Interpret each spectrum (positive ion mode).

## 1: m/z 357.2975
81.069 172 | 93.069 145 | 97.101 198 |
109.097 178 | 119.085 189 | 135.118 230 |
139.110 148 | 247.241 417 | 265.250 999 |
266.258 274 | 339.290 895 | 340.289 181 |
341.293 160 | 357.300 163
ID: [M+H]+ of C21H40O4. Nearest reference: MG 18:1; the fit is partial. Retention time: 8.3 min.

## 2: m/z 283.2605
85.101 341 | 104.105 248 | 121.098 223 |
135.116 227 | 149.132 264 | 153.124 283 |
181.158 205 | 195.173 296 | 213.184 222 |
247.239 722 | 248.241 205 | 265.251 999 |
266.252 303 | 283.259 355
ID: Ion formula C18H35O2+; adduct and structure open. Confidence 0.97. Retention time: 8.5 min.

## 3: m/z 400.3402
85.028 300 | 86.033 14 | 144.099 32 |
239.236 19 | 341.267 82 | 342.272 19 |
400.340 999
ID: Lipid: CAR 16:0 (C23H45NO4, [M+H]+). Branching and the place of the chain on the backbone are not determined. Retention time: 8.0 min.

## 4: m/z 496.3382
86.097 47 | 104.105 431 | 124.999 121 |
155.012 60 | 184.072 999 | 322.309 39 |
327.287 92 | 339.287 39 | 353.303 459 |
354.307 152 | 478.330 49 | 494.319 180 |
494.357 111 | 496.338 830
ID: Fragments are those of a lysophosphatidylcholine. Mass fits LPC 16:0, C24H50NO7P, as [M+H]+. Retention time: 8.1 min.

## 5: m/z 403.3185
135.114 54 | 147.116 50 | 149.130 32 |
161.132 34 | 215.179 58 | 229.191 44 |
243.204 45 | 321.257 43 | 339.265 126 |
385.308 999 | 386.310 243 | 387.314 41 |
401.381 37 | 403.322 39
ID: Ion formula C26H43O3+; adduct and structure open. Likely class: Steroids and steroid derivatives. Confidence 1.00. Retention time: 8.6 min.

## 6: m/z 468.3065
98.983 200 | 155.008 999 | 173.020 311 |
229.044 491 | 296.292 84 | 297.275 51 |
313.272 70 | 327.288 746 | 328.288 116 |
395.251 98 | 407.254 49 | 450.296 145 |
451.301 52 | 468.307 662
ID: [M+H]+ of LPE 17:0, C22H46NO7P (rule-based lipid annotation). Retention time: 7.9 min.

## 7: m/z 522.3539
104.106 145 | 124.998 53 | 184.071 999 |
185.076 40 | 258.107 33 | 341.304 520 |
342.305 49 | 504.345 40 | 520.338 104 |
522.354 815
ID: lysophosphatidylcholine; LPC 18:1; C26H52NO7P; [M+H]+. Retention time: 8.2 min.

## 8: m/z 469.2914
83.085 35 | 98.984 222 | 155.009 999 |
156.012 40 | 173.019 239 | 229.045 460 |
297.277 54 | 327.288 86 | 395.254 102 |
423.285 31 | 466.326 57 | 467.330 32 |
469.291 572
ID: Lipid LPG O-16:1 (C22H45O8P, [M+H]+); chains and positions are not fixed. Confidence 0.93. Retention time: 7.9 min.

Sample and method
Source: Mus musculus
Acquired on: maXis
Preparation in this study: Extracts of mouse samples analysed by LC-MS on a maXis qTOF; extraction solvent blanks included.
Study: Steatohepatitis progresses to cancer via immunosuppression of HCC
Tags: HCC, NAFLD, NASH
